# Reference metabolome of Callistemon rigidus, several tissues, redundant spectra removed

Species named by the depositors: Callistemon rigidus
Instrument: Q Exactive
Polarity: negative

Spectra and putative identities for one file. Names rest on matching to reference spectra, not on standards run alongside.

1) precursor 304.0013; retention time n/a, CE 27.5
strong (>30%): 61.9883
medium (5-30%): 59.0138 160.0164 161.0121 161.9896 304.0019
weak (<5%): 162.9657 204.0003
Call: No confident match or formula.

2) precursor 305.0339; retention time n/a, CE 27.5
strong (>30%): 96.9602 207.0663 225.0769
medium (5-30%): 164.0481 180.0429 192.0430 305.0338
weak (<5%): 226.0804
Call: Tentative composition C11H13O8S-.
Annotated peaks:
- 305.0338 precursor
- 225.0769 C11H13O5- (loss of SO3)
- 207.0663 C11H11O4- (loss of H2O4S)
- 192.0430 C10H8O4-•
- 180.0429 C9H8O4-•
- 96.9602 HO4S-

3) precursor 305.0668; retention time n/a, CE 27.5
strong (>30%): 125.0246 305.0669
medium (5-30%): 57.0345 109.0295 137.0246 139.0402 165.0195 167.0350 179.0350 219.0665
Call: Neutral formula C15H14O7 ([M-H]-); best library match Epigallocatechin, SMILES Oc1cc(O)c2c(c1)OC(c1cc(O)c(O)c(O)c1)C(O)C2. Class: Flavonoids.
Annotated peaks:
- 305.0669 precursor
- 219.0665 C12H11O4- (loss of C3H2O3)
- 179.0350 C9H7O4- (loss of C6H6O3)
- 167.0350 C8H7O4- (loss of C7H6O3)
- 165.0195 C8H5O4- (loss of C7H8O3)
- 139.0402 C7H7O3- (loss of C8H6O4)
- 137.0246 C7H5O3- (loss of C8H8O4)
- 125.0246 C6H5O3- (loss of C9H8O4)
- 109.0295 C6H5O2- (loss of C9H8O5)
- 57.0345 C3H5O-

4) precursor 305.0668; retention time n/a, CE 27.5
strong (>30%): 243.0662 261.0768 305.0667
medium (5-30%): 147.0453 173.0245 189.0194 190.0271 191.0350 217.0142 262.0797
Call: Ion formula C15H13O7-; adduct and structure open.
Annotated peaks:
- 305.0667 precursor
- 261.0768 C14H13O5- (loss of CO2)
- 243.0662 C14H11O4- (loss of CH2O3)
- 191.0350 C10H7O4- (loss of C5H6O3)
- 190.0271 C10H6O4-•
- 147.0453 C9H7O2- (loss of C6H6O5)

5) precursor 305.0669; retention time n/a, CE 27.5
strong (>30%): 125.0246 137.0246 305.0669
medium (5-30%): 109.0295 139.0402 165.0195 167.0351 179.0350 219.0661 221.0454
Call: [M-H]- of Epigallocatechin (C15H14O7); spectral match. Oc1cc(O)c2c(c1)OC(c1cc(O)c(O)c(O)c1)C(O)C2. (Phenylpropanoids and polyketides > Flavonoids).
Annotated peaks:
- 305.0669 precursor
- 221.0454 C11H9O5- (loss of C4H4O2)
- 219.0661 C12H11O4- (loss of C3H2O3)
- 179.0350 C9H7O4- (loss of C6H6O3)
- 167.0351 C8H7O4- (loss of C7H6O3)
- 165.0195 C8H5O4- (loss of C7H8O3)
- 139.0402 C7H7O3- (loss of C8H6O4)
- 137.0246 C7H5O3- (loss of C8H8O4)
- 125.0246 C6H5O3- (loss of C9H8O4)
- 109.0295 C6H5O2- (loss of C9H8O5)

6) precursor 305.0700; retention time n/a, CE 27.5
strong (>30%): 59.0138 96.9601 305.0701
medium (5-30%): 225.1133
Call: Ion formula C12H17O7S-; adduct and structure open.
Annotated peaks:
- 305.0701 precursor
- 225.1133 C12H17O4- (loss of SO3)
- 96.9601 HO4S-
- 59.0138 C2H3O2-

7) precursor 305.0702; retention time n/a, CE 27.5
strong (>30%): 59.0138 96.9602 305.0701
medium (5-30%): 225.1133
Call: Ion formula C12H17O7S-; adduct and structure open.
Annotated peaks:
- 305.0701 precursor
- 225.1133 C12H17O4- (loss of SO3)
- 96.9602 HO4S-
- 59.0138 C2H3O2-

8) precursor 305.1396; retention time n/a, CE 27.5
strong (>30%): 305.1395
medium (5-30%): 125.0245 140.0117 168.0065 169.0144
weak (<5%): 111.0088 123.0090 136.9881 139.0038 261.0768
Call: Ion C17H21O5-, likely [M-H]- of C17H22O5; structure open. Likely class: Benzene and substituted derivatives.
Annotated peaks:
- 305.1395 precursor
- 261.0768 C14H13O5- (loss of C3H8)
- 169.0144 C7H5O5- (loss of C10H16)
- 168.0065 C7H4O5-•
- 140.0117 C6H4O4-•
- 125.0245 C6H5O3- (loss of C11H16O2)
- 111.0088 C5H3O3- (loss of C12H18O2)
Possible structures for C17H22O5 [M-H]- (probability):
- CC1(C)C2CCC1(C)C(OC(=O)c1cc(O)c(O)c(O)c1)C2, p=8%
- CC12CCC(C1)C(C)(C)C2OC(=O)c1cc(O)c(O)c(O)c1, p=5%
- something else, p=87%

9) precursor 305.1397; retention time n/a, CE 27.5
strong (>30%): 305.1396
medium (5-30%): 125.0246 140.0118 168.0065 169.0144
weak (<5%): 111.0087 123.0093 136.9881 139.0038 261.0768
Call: Ion C17H21O5-, likely [M-H]- of C17H22O5; structure open. Likely class: Benzene and substituted derivatives.
Annotated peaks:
- 305.1396 precursor
- 261.0768 C14H13O5- (loss of C3H8)
- 169.0144 C7H5O5- (loss of C10H16)
- 168.0065 C7H4O5-•
- 140.0118 C6H4O4-•
- 125.0246 C6H5O3- (loss of C11H16O2)
- 111.0087 C5H3O3- (loss of C12H18O2)
Possible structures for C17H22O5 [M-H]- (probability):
- CC1(C)C2CCC1(C)C(OC(=O)c1cc(O)c(O)c(O)c1)C2, p=8%
- CC12CCC(C1)C(C)(C)C2OC(=O)c1cc(O)c(O)c(O)c1, p=5%
- something else, p=87%

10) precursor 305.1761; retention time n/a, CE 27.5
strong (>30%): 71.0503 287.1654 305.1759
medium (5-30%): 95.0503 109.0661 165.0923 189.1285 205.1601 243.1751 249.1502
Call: Ion C18H25O4-, likely [M-H]- of C18H26O4; structure open.
Annotated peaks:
- 305.1759 precursor
- 287.1654 C18H23O3- (loss of H2O)
- 249.1502 C15H21O3- (loss of C3H4O)
- 243.1751 C17H23O- (loss of CH2O3)
- 205.1601 C14H21O- (loss of C4H4O3)
- 189.1285 C13H17O- (loss of C5H8O3)
- 165.0923 C10H13O2- (loss of C8H12O2)
- 109.0661 C7H9O- (loss of C11H16O3)
- 95.0503 C6H7O-
- 71.0503 C4H7O-
Possible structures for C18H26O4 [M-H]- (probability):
- CCC(O)C=CC1C(=O)C=CC1CC=CCCCCC(=O)O, p=9%
- CCC(=O)C=CC1=C(CCCCCCCC(=O)O)C(=O)CC1 (in silico), p=5%
- something else, p=86%

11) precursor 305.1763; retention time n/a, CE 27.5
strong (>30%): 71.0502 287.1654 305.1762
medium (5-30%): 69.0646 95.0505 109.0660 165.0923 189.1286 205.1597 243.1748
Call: Ion C18H25O4-, likely [M-H]- of C18H26O4; structure open.
Annotated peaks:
- 305.1762 precursor
- 287.1654 C18H23O3- (loss of H2O)
- 243.1748 C17H23O- (loss of CH2O3)
- 205.1597 C14H21O- (loss of C4H4O3)
- 189.1286 C13H17O- (loss of C5H8O3)
- 165.0923 C10H13O2- (loss of C8H12O2)
- 109.0660 C7H9O- (loss of C11H16O3)
- 95.0505 C6H7O-
- 71.0502 C4H7O-
Possible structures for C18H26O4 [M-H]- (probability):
- CCC(O)C=CC1C(=O)C=CC1CC=CCCCCC(=O)O, p=9%
- CCC(=O)C=CC1=C(CCCCCCCC(=O)O)C(=O)CC1 (in silico), p=5%
- something else, p=86%

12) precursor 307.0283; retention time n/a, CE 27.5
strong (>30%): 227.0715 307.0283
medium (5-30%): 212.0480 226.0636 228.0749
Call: Ion C14H11O6S-, likely [M-H]- of C14H12O6S; structure open.
Annotated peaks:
- 307.0283 precursor
- 227.0715 C14H11O3- (loss of SO3)
- 226.0636 C14H10O3-•
Possible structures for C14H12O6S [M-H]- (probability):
- Resveratrol 3-sulfate, O=S(=O)(O)Oc1cc(O)cc(C=Cc2ccc(O)cc2)c1, p=13%
- something else, p=87%

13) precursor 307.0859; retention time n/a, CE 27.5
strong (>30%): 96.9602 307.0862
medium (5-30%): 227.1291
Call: Ion C12H19O7S-, likely [M-H]- of C12H20O7S; structure open.
Annotated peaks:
- 307.0862 precursor
- 227.1291 C12H19O4- (loss of SO3)
- 96.9602 HO4S-

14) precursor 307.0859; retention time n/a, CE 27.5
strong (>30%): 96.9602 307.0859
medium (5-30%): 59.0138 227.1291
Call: Ion C12H19O7S-, likely [M-H]- of C12H20O7S; structure open.
Annotated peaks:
- 307.0859 precursor
- 227.1291 C12H19O4- (loss of SO3)
- 96.9602 HO4S-
- 59.0138 C2H3O2-
Possible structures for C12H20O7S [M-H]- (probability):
- 11-sulfooxy-9,10-dihydrojasmonic acid, CC(CCCC1C(=O)CCC1CC(=O)O)OS(=O)(=O)O, p=16%
- 12-sulfooxy-9,10-dihydrojasmonic acid, O=C(O)CC1CCC(=O)C1CCCCCOS(=O)(=O)O, p=6%
- something else, p=78%

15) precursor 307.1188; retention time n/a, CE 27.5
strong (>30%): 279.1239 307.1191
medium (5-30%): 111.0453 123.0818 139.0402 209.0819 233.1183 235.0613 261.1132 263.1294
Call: Ion formula C16H19O6-; adduct and structure open.
Annotated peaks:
- 307.1191 precursor
- 279.1239 C15H19O5- (loss of CO)
- 263.1294 C15H19O4- (loss of CO2)
- 261.1132 C15H17O4- (loss of CH2O2)
- 235.0613 C12H11O5- (loss of C4H8O)
- 233.1183 C14H17O3- (loss of C2H2O3)
- 209.0819 C11H13O4- (loss of C5H6O2)
- 139.0402 C7H7O3- (loss of C9H12O3)
- 123.0818 C8H11O- (loss of C8H8O5)
- 111.0453 C6H7O2- (loss of C10H12O4)

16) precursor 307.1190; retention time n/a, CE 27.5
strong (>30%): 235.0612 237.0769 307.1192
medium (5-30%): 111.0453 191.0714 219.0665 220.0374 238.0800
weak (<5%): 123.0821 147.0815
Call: Ion formula C16H19O6-; adduct and structure open.
Annotated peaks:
- 307.1192 precursor
- 237.0769 C12H13O5- (loss of C4H6O)
- 235.0612 C12H11O5- (loss of C4H8O)
- 219.0665 C12H11O4- (loss of C4H8O2)
- 191.0714 C11H11O3- (loss of C5H8O3)
- 147.0815 C10H11O- (loss of C6H8O5)
- 123.0821 C8H11O- (loss of C8H8O5)
- 111.0453 C6H7O2- (loss of C10H12O4)

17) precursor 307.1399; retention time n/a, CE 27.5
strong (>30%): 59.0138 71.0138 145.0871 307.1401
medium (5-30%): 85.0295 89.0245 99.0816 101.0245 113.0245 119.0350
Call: Ion C13H23O8-, likely [M-H]- of C13H24O8; structure open. Likely class: Fatty Acyls.
Annotated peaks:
- 307.1401 precursor
- 145.0871 C7H13O3- (loss of C6H10O5)
- 119.0350 C4H7O4- (loss of C9H16O4)
- 113.0245 C5H5O3- (loss of C8H18O5)
- 101.0245 C4H5O3-
- 99.0816 C6H11O-
- 89.0245 C3H5O3-
- 85.0295 C4H5O2-
- 71.0138 C3H3O2-
- 59.0138 C2H3O2-

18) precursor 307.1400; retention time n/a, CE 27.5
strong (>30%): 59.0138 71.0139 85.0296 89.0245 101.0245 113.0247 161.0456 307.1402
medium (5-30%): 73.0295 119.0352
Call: Ion formula C13H23O8-; adduct and structure open. Likely class: Fatty Acyls.
Annotated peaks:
- 307.1402 precursor
- 161.0456 C6H9O5- (loss of C7H14O3)
- 119.0352 C4H7O4- (loss of C9H16O4)
- 113.0247 C5H5O3- (loss of C8H18O5)
- 101.0245 C4H5O3-
- 89.0245 C3H5O3-
- 85.0296 C4H5O2-
- 73.0295 C3H5O2-
- 71.0139 C3H3O2-
- 59.0138 C2H3O2-

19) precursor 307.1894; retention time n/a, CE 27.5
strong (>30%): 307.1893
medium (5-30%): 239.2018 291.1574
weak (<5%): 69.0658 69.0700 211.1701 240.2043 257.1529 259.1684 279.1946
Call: Not annotated.

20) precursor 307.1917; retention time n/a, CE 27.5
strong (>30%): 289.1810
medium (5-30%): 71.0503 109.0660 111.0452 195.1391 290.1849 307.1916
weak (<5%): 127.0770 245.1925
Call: Ion formula C18H27O4-; adduct and structure open.
Annotated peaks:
- 307.1916 precursor
- 289.1810 C18H25O3- (loss of H2O)
- 195.1391 C12H19O2- (loss of C6H8O2)
- 127.0770 C7H11O2- (loss of C11H16O2)
- 111.0452 C6H7O2- (loss of C12H20O2)
- 109.0660 C7H9O- (loss of C11H18O3)
- 71.0503 C4H7O-
